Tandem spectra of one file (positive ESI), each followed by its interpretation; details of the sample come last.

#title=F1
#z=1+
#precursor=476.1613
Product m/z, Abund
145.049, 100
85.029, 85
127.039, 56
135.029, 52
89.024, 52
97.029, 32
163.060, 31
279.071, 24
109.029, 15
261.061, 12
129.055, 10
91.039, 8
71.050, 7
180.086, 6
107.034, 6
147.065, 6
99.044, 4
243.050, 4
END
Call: Ion C16H30NO15+, likely [M+NH4]+ of C16H26O15; structure open. Class: Saccharolipids. It comes off at 112 s.
Annotated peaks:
71.050 C4H7O+
85.029 C4H5O2+
89.024 C3H5O3+
91.039 C3H7O3+
97.029 C5H5O2+
99.044 C5H7O2+
107.034 C3H7O4+
109.029 C6H5O2+
127.039 C6H7O3+
129.055 C6H9O3+
135.029 C4H7O5+
145.049 C6H9O4+
147.065 C6H11O4+
163.060 C6H11O5+
180.086 C6H14NO5+
261.061 C10H13O8+
279.071 C10H15O9+
Structure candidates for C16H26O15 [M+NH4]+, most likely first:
O=C(O)CC(O)C(=O)OCC1OC(O)C(O)C(O)C1OC1OC(CO)C(O)C(O)C1O 11%
O=C(O)CC(O)C(=O)OCC1(OC2OC(CO)C(O)C(O)C2O)OC(CO)C(O)C1O 5%
O=C(O)CC(O)C(=O)OCC1OC(OC2(CO)OC(CO)C(O)C2O)C(O)C(O)C1O (in silico) 4%
not listed 80%

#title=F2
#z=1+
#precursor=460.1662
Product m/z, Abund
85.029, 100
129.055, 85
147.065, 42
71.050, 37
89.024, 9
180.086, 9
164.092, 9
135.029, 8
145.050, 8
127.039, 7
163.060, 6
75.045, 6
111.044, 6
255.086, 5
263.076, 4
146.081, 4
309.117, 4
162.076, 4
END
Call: Ion C16H30NO14+, likely [M+NH4]+ of C16H26O14; structure open. Class: Fatty Acyls. It comes off at 113 s.
Annotated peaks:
71.050 C4H7O+
75.045 C3H7O2+
85.029 C4H5O2+
89.024 C3H5O3+
111.044 C6H7O2+
127.039 C6H7O3+
129.055 C6H9O3+
135.029 C4H7O5+
145.050 C6H9O4+
147.065 C6H11O4+
163.060 C6H11O5+
164.092 C6H14NO4+
180.086 C6H14NO5+
263.076 C10H15O8+

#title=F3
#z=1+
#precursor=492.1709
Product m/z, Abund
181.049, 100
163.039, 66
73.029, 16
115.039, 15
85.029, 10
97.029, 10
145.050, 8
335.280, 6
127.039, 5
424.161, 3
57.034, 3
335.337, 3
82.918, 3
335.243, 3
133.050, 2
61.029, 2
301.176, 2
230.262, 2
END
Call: Ion C20H30NO13+, likely [M+NH4]+ of C20H26O13; structure open. Class: Organooxygen compounds. It comes off at 192 s.
Annotated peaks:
73.029 C3H5O2+
85.029 C4H5O2+
97.029 C5H5O2+
115.039 C5H7O3+
127.039 C6H7O3+
145.050 C6H9O4+
163.039 C9H7O3+
181.049 C9H9O4+
Structure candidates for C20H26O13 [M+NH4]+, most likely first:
COC(=O)c1ccccc1C(=O)OC1OC(COC2OCC(O)C(O)C2O)C(O)C(O)C1O (in silico) 14%
not listed 86%

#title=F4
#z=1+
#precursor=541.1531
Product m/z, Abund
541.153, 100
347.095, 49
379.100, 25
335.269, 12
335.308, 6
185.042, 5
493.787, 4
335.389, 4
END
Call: Ion C22H30NaO14+, likely [M+Na]+ of C22H30O14; structure open. It comes off at 193 s.
Annotated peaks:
185.042 C6H10NaO5+
347.095 C12H20NaO10+
379.100 C16H20NaO9+
541.153 C22H30NaO14+ precursor
Structure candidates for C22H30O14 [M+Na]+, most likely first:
6'-O-beta-D-Glucosylgentiopicroside, C=CC1C2=CCOC(=O)C2=COC1OC1OC(COC2OC(CO)C(O)C(O)C2O)C(O)C(O)C1O 6%
COc1cc(C=CC(=O)O)ccc1OC1OC(CO)C(OC2OC(CO)C(O)C(O)C2O)C(O)C1O 4%
COc1cc(C=CC(=O)O)ccc1OC1OC(COC2OC(CO)C(O)C(O)C2O)C(O)C(O)C1O (in silico) 3%
not listed 87%

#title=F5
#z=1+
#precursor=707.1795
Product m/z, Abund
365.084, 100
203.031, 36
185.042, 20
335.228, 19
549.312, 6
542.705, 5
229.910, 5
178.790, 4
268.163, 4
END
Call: Composition C30H36NaO18+; not identified further. Class: Tannins. It comes off at 210 s.
Annotated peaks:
185.042 C6H10NaO5+
203.031 C9H8NaO4+
365.084 C15H18NaO9+

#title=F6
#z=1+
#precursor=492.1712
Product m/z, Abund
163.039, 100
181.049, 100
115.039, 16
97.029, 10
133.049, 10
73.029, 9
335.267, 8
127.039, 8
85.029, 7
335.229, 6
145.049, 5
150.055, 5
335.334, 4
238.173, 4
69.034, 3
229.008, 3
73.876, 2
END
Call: Ion C20H30NO13+, likely [M+NH4]+ of C20H26O13; structure open. It comes off at 213 s.
Annotated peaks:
73.029 C3H5O2+
85.029 C4H5O2+
97.029 C5H5O2+
115.039 C5H7O3+
127.039 C6H7O3+
133.049 C5H9O4+
145.049 C6H9O4+
150.055 C8H8NO2+
163.039 C9H7O3+
181.049 C9H9O4+
Structure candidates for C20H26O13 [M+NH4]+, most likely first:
COC(=O)c1ccccc1C(=O)OC1OC(COC2OCC(O)C(O)C2O)C(O)C(O)C1O (in silico) 14%
not listed 86%

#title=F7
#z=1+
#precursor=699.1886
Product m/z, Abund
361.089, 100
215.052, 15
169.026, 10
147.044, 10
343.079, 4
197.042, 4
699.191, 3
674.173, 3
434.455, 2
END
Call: Composition C32H36NaO16+; not identified further. It comes off at 216 s.
Annotated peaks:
147.044 C9H7O2+
169.026 C9H6NaO2+
197.042 C7H10NaO5+
215.052 C7H12NaO6+
343.079 C16H16NaO7+
361.089 C16H18NaO8+
699.191 C32H36NaO16+ precursor

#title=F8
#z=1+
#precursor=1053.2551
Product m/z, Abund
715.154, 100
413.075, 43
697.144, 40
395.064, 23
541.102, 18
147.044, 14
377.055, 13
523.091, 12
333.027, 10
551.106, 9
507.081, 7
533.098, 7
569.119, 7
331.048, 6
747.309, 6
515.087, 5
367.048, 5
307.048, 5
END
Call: Unassigned. It comes off at 216 s.

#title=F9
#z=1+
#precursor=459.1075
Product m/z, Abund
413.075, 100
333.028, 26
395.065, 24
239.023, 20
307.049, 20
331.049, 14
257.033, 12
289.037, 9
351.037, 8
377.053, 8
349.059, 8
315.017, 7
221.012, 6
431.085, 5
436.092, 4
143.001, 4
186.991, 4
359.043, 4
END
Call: Unknown. It comes off at 218 s.

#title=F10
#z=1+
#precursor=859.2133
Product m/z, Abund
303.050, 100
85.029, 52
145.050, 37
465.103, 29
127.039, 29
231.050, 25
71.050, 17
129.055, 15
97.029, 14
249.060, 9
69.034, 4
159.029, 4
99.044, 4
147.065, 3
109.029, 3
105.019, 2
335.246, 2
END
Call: Ion C36H43O24+, likely [M+H]+ of C36H42O24; structure open. Class: Flavonoids. It comes off at 219 s.
Annotated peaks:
69.034 C4H5O+
71.050 C4H7O+
85.029 C4H5O2+
97.029 C5H5O2+
127.039 C6H7O3+
129.055 C6H9O3+
145.050 C6H9O4+
159.029 C6H7O5+
231.050 C9H11O7+
249.060 C9H13O8+
303.050 C15H11O7+
465.103 C21H21O12+
Structure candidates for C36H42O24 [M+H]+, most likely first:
CC1OC(OCC2OC(Oc3c(-c4ccc(O)c(O)c4)oc4cc(O)cc(O)c4c3=O)C(OC3OC(COC(=O)CC(=O)O)C(O)C(O)C3O)C(O)C2O)C(O)C(O)C1O (in silico) 6%
CC1OC(OC2C(Oc3c(-c4ccc(O)c(O)c4)oc4cc(O)cc(O)c4c3=O)OC(COC3OC(COC(=O)CC(=O)O)C(O)C(O)C3O)C(O)C2O)C(O)C(O)C1O (in silico) 4%
not listed 90%

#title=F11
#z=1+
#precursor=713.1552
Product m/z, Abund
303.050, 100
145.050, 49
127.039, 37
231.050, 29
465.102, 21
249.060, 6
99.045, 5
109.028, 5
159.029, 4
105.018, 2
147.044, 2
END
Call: Ion C30H33O20+, likely [M+H]+ of C30H32O20; structure open. Class: Flavonoids. It comes off at 220 s.
Annotated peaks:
99.045 C5H7O2+
109.028 C6H5O2+
127.039 C6H7O3+
145.050 C6H9O4+
231.050 C9H11O7+
249.060 C9H13O8+
303.050 C15H11O7+
465.102 C21H21O12+

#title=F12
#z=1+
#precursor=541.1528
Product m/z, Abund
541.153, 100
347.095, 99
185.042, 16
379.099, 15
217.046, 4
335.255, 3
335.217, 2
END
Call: Ion C22H30NaO14+, likely [M+Na]+ of C22H30O14; structure open. It comes off at 220 s.
Annotated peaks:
185.042 C6H10NaO5+
347.095 C12H20NaO10+
379.099 C16H20NaO9+
541.153 C22H30NaO14+ precursor
Structure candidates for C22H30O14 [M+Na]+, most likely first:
6'-O-beta-D-Glucosylgentiopicroside, C=CC1C2=CCOC(=O)C2=COC1OC1OC(COC2OC(CO)C(O)C(O)C2O)C(O)C(O)C1O 6%
COc1cc(C=CC(=O)O)ccc1OC1OC(CO)C(OC2OC(CO)C(O)C(O)C2O)C(O)C1O 4%
COc1cc(C=CC(=O)O)ccc1OC1OC(COC2OC(CO)C(O)C(O)C2O)C(O)C(O)C1O (in silico) 3%
not listed 87%

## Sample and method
Organism: Rumex scutatus
MS platform: Orbitrap Fusion
Study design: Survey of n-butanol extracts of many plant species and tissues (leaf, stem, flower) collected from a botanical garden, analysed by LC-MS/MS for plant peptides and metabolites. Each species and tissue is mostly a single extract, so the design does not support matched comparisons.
Material: leaf
Setting: botanical garden, adult live plants
Study: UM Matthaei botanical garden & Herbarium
Tags: Plant peptides
Repository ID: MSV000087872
